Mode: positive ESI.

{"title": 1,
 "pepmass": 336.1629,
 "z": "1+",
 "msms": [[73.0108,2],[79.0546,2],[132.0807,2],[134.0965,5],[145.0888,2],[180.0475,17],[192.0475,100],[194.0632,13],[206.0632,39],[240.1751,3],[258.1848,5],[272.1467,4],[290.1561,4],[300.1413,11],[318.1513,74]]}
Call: Main product ions: 318.1513 C18H24NO2S+, 192.0475 C10H10NOS+. The ion is C18H26NO3S+. Retention time: 292 s.

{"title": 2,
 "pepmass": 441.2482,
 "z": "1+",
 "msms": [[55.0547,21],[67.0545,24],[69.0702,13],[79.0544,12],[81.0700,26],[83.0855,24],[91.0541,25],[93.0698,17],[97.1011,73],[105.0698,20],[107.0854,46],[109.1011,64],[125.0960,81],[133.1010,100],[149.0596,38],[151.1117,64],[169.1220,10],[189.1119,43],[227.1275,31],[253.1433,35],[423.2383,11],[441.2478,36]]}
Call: Fragments: 151.1117 C10H15O+, 133.1010 C10H13+, 125.0960 C8H13O+, 109.1011 C8H13+, 107.0854 C8H11+, 97.1011 C7H13+. Tentative composition C23H37O8+. Retention time: 303 s.

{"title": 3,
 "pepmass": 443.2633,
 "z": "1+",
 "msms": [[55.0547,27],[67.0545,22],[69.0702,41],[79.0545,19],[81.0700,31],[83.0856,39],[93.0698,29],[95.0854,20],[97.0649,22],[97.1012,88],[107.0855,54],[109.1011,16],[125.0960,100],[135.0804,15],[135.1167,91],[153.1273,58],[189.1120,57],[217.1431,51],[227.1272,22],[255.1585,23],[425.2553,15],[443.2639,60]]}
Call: Assigned ions: 153.1273 C10H17O+, 135.1167 C10H15+, 125.0960 C8H13O+, 97.1012 C7H13+. The ion is C23H39O8+. Retention time: 310 s.

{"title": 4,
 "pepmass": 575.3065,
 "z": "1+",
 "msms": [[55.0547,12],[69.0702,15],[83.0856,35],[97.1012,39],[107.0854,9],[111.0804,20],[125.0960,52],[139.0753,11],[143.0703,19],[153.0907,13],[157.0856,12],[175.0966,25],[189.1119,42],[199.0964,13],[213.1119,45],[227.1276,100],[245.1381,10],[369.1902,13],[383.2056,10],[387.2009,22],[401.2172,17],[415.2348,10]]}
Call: The ion is C28H47O12+. Class: Glycerolipids. Retention time: 314 s.

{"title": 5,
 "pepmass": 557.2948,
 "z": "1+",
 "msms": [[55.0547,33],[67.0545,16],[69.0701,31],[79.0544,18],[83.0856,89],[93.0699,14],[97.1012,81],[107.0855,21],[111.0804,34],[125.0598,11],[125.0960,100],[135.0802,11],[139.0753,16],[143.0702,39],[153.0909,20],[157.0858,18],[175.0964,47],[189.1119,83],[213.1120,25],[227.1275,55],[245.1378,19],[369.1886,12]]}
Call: Fragments: 189.1119 C9H17O4+, 125.0960 C8H13O+, 83.0856 C6H11+. The ion is C28H45O11+. Retention time: 314 s.

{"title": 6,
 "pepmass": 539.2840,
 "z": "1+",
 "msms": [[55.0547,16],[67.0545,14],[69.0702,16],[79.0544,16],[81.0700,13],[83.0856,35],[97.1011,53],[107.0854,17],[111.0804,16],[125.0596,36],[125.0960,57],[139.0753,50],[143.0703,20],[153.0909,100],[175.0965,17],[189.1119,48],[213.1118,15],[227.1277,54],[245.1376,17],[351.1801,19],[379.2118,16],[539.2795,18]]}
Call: Peaks explained: 227.1277 C12H19O4+, 153.0909 C9H13O2+, 125.0960 C8H13O+. The ion is C28H43O10+. Retention time: 315 s.

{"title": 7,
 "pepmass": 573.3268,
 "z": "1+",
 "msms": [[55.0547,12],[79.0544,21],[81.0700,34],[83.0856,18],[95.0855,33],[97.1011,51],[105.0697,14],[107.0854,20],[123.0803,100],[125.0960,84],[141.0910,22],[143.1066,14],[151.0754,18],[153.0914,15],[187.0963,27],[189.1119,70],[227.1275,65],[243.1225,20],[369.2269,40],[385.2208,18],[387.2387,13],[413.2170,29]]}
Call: Formula only (level 4): ion C29H49O11+; adduct uncertain. Retention time: 322 s.

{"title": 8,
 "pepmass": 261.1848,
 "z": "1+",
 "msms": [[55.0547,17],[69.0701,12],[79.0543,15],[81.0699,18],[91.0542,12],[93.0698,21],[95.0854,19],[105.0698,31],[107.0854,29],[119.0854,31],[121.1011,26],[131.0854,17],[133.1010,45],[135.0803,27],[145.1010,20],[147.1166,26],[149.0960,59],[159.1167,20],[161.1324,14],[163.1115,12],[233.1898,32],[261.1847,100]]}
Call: Fragments: 149.0960 C10H13O+, 133.1010 C10H13+. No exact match. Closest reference: FA 18:4;O ([M+H-H2O]+ 275.2006), shifted by -14.0157 (-CH2). That gives C17H25O2+. The link is tentative. Retention time: 323 s.

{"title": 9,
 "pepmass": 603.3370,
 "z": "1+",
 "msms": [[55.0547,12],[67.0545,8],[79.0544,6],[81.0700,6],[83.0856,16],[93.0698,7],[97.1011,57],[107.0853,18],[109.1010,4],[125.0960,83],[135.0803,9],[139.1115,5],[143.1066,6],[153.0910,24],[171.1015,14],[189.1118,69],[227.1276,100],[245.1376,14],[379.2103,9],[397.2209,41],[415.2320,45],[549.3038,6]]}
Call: Assigned ions: 227.1276 C12H19O4+, 189.1118 C9H17O4+, 125.0960 C8H13O+. The ion is C30H51O12+. Retention time: 339 s.

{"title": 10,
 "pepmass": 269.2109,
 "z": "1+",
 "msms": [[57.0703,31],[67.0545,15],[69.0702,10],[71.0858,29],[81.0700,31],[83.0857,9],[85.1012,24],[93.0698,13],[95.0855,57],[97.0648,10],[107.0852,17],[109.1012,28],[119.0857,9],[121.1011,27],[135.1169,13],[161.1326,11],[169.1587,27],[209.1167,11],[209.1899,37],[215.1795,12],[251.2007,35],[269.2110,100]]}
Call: Peaks explained: 251.2007 C16H27O2+, 95.0855 C7H11+. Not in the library, but it fragments like FA 18:2;O offset by -28.0313 = -C2H4. Ion C16H29O3+, neutral C16H28O3. The formula is firmer than the structure. Retention time: 362 s.

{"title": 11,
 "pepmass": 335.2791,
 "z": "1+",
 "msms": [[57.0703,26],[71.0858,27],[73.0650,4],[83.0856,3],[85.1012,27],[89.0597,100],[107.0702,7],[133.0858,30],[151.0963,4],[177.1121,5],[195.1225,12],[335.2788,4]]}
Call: Peaks explained: 85.1012 C6H13+, 71.0858 C5H11+, 57.0703 C4H9+. The ion is C18H39O5+. Class: Organooxygen compounds. Retention time: 379 s.

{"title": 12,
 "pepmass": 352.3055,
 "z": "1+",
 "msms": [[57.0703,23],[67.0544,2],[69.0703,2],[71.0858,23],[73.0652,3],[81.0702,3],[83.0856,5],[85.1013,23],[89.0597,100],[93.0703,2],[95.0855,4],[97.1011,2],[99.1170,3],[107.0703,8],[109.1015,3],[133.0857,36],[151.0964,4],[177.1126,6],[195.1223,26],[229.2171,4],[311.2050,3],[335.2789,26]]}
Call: Main product ions: 335.2789 C18H39O5+, 195.1223 C8H19O5+, 57.0703 C4H9+. Likely formula C18H38O5 ([M+NH4]+, ion C18H42NO5+). Class: Organooxygen compounds. Retention time: 382 s.
Structure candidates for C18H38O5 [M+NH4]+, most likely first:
- 2-[2-[2-(2-decoxyethoxy)ethoxy]ethoxy]ethanol, CCCCCCCCCCOCCOCCOCCOCCO (0.37)
- 2-[2-[2-[2-(8-methylnonoxy)ethoxy]ethoxy]ethoxy]ethanol, CC(C)CCCCCCCOCCOCCOCCOCCO (0.05)
- none of these (0.58)

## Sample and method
Source given for the study: environmental samples
Acquired on: Q Exactive
Method: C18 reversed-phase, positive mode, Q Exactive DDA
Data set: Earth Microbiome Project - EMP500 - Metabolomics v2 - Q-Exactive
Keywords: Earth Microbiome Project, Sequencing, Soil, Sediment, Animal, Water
